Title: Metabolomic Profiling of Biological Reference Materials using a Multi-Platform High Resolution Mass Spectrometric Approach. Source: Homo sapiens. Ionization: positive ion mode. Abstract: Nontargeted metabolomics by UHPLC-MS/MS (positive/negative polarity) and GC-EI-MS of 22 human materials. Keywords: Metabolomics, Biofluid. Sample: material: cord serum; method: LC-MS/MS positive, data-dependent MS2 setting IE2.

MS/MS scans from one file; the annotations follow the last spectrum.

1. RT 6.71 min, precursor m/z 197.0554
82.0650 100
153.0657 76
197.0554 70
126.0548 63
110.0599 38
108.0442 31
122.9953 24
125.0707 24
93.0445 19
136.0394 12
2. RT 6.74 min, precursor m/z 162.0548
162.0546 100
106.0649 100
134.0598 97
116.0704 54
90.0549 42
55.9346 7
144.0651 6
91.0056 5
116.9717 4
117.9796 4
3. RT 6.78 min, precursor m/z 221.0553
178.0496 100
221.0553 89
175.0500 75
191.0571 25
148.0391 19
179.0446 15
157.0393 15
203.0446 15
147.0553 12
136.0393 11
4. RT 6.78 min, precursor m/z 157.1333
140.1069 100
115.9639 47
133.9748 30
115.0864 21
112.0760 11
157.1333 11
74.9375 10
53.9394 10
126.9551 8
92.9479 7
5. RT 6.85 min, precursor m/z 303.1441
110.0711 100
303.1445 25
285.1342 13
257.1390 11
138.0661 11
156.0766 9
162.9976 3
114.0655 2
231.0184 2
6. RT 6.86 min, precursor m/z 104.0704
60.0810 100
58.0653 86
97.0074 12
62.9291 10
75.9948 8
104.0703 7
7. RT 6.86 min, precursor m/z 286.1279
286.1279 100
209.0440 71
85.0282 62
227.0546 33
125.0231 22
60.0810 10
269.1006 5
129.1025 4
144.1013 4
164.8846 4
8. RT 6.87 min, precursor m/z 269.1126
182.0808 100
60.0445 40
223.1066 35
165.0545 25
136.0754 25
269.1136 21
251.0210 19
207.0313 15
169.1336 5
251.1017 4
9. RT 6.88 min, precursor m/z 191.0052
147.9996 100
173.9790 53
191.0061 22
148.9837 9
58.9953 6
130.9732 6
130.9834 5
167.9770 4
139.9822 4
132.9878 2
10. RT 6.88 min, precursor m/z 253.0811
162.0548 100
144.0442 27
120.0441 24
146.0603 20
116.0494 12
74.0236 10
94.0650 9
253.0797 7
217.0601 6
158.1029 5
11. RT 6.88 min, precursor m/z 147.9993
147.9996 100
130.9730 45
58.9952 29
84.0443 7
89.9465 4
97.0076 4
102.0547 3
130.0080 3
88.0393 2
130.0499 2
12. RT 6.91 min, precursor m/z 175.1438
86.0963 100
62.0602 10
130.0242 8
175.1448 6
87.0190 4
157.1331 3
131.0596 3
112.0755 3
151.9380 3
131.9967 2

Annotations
1 (197.0554): Composition C8H9N2O4+; not identified further.
Peaks:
- 197.0554 = C8H9N2O4+ (precursor)
- 153.0657 = C7H9N2O2+ (loss of CO2)
- 136.0394 = C7H6NO2+ (loss of CH3NO2)
- 126.0548 = C6H8NO2+ (loss of C2HNO2)
- 125.0707 = C6H9N2O+ (loss of C2O3)
- 110.0599 = C6H8NO+ (loss of C2HNO3)
- 108.0442 = C6H6NO+ (loss of C2H3NO3)
- 93.0445 = C5H5N2+
- 82.0650 = C5H8N+
2 (162.0548): Likely formula C9H7NO2 ([M+H]+, ion C9H8NO2+). Estimated probability 0.98.
Possible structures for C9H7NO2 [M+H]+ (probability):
- 6-Amino-2H-chromen-2-one, Nc1ccc2oc(=O)ccc2c1, p=0.16
- 3-Aminocoumarin, Nc1cc2ccccc2oc1=O, p=0.04
- other, p=0.80
Peaks:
- 162.0546 = C9H8NO2+ (precursor)
- 134.0598 = C8H8NO+ (loss of CO)
- 106.0649 = C7H8N+ (loss of C2O2)
3 (221.0553): Likely formula C10H8N2O4 ([M+H]+, ion C10H9N2O4+).
Possible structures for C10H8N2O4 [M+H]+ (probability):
- ON=Cc1ccc(-c2ccc(C=NO)o2)o1, p=0.08
- N,8-dihydroxy-4-oxo-1H-quinoline-2-carboxamide, O=C(NO)c1cc(=O)c2cccc(O)c2[nH]1, p=0.03
- other, p=0.89
Peaks:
- 221.0553 = C10H9N2O4+ (precursor)
- 203.0446 = C10H7N2O3+ (loss of H2O)
- 179.0446 = C8H7N2O3+ (loss of C2H2O)
- 178.0496 = C9H8NO3+ (loss of HNCO)
- 175.0500 = C9H7N2O2+ (loss of CH2O2)
- 157.0393 = C9H5N2O+ (loss of CH2O2 + H2O)
- 148.0391 = C8H6NO2+ (loss of C2H3NO2)
- 147.0553 = C8H7N2O+ (loss of C2H2O3)
- 136.0393 = C7H6NO2+ (loss of C3H3NO2)
4 (157.1333): Likely formula C8H16N2O ([M+H]+, ion C8H17N2O+).
Peaks:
- 157.1333 = C8H17N2O+ (precursor)
- 140.1069 = C8H14NO+ (loss of NH3)
- 115.0864 = C5H11N2O+ (loss of C3H6)
- 112.0760 = C6H10NO+ (loss of C2H7N)
5 (303.1441): Likely formula C15H18N4O3 ([M+H]+, ion C15H19N4O3+). Likely class: Carboxylic acids and derivatives. Estimated probability 0.99.
Possible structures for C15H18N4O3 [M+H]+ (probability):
- Histidinyl-Phenylalanine, NC(Cc1cnc[nH]1)C(=O)NC(Cc1ccccc1)C(=O)O, p=0.19
- Phe-his, NC(Cc1ccccc1)C(=O)NC(Cc1cnc[nH]1)C(=O)O, p=0.04
- other, p=0.77
Peaks:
- 303.1445 = C15H19N4O3+ (precursor)
- 285.1342 = C15H17N4O2+ (loss of H2O)
- 257.1390 = C14H17N4O+ (loss of CH2O2)
- 156.0766 = C6H10N3O2+
- 138.0661 = C6H8N3O+
- 110.0711 = C5H8N3+
6 (104.0704): Likely formula C4H9NO2 ([M+H]+, ion C4H10NO2+). Estimated probability 0.98.
Possible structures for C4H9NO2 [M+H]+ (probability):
- N-Ethylglycine, CCNCC(=O)O, p=0.34
- Dimethylglycine, CN(C)CC(=O)O, p=0.10
- 3-amino-1-hydroxybutan-2-one, CC(N)C(=O)CO, p=0.06
- Methyl L-alaninate, COC(=O)C(C)N, p=0.04
- other, p=0.46
Peaks:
- 104.0703 = C4H10NO2+ (precursor)
- 60.0810 = C3H10N+ (loss of CO2)
- 58.0653 = C3H8N+ (loss of CH2O2)
7 (286.1279): Composition C13H20NO6+; not identified further. Estimated probability 0.99.
Peaks:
- 286.1279 = C13H20NO6+ (precursor)
- 269.1006 = C13H17O6+ (loss of NH3)
- 227.0546 = C10H11O6+ (loss of C3H9N)
- 209.0440 = C10H9O5+ (loss of C3H11NO)
- 144.1013 = C7H14NO2+
- 125.0231 = C6H5O3+
- 85.0282 = C4H5O2+
- 60.0810 = C3H10N+
8 (269.1126): Level 3: C12H16N2O5 | [M+H]+ | Ser-Tyr or isomer | NC(CO)C(=O)NC(Cc1ccc(O)cc1)C(=O)O.
Peaks:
- 269.1136 = C12H17N2O5+ (precursor)
- 251.1017 = C12H15N2O4+ (loss of H2O)
- 223.1066 = C11H15N2O3+ (loss of CH2O2)
- 182.0808 = C9H12NO3+ (loss of C3H5NO2)
- 165.0545 = C9H9O3+
- 136.0754 = C8H10NO+
- 60.0445 = C2H6NO+
9 (191.0052): Likely formula C4H6N4OS2 ([M+H]+, ion C4H7N4OS2+). Estimated probability 0.99.
Possible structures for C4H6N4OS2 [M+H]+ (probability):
- (5-methylsulfanyl-1,3,4-thiadiazol-2-yl)urea, CSc1nnc(NC(N)=O)s1, p=0.22
- NC(=O)NCc1n[nH]c(=S)s1 (in silico), p=0.04
- Cc1nnc(SNC(N)=O)s1 (in silico), p=0.03
- other, p=0.71
Peaks:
- 191.0061 = C4H7N4OS2+ (precursor)
- 173.9790 = C4H4N3OS2+ (loss of NH3)
- 148.9837 = C3H5N2OS2+ (loss of CH2N2)
- 147.9996 = C3H6N3S2+ (loss of HNCO)
- 130.9732 = C3H3N2S2+ (loss of CH4N2O)
- 58.9953 = C2H3S+
10 (253.0811): Likely formula C11H12N2O5 ([M+H]+, ion C11H13N2O5+). Estimated probability 0.98.
Possible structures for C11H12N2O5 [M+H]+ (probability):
- NC(CC(=O)Nc1ccccc1C(=O)O)C(=O)O (in silico), p=0.11
- 2-[(2-aminobenzoyl)amino]butanedioic acid, Nc1ccccc1C(=O)NC(CC(=O)O)C(=O)O, p=0.11
- 2-amino-4-[2-(carboxyamino)phenyl]-4-oxobutanoic acid, NC(CC(=O)c1ccccc1NC(=O)O)C(=O)O, p=0.04
- other, p=0.74
Peaks:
- 253.0797 = C11H13N2O5+ (precursor)
- 217.0601 = C11H9N2O3+ (loss of 2 H2O)
- 162.0548 = C9H8NO2+ (loss of C2H5NO3)
- 146.0603 = C9H8NO+
- 144.0442 = C9H6NO+
- 120.0441 = C7H6NO+
- 116.0494 = C8H6N+
- 94.0650 = C6H8N+
- 74.0236 = C2H4NO2+
11 (147.9993): Likely formula C3H5N3S2 ([M+H]+, ion C3H6N3S2+).
Peaks:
- 147.9996 = C3H6N3S2+ (precursor)
- 130.9730 = C3H3N2S2+ (loss of NH3)
- 89.9465 = CNS2+ (loss of C2H6N2)
- 58.9952 = C2H3S+ (loss of CH3N3S)
12 (175.1438): Likely formula C8H18N2O2 ([M+H]+, ion C8H19N2O2+). Likely class: Carboxylic acids and derivatives.
Possible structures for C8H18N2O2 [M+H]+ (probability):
- 2-aminoethyl (2S)-2-amino-4-methylpentanoate, CC(C)CC(N)C(=O)OCCN, p=0.36
- 2-amino-N-(2-hydroxyethyl)-4-methylpentanamide, CC(C)CC(N)C(=O)NCCO, p=0.05
- 2-aminoethyl (2S,3S)-2-amino-3-methylpentanoate, CCC(C)C(N)C(=O)OCCN, p=0.03
- other, p=0.56
Peaks:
- 175.1448 = C8H19N2O2+ (precursor)
- 86.0963 = C5H12N+ (loss of C3H7NO2)
- 62.0602 = C2H8NO+
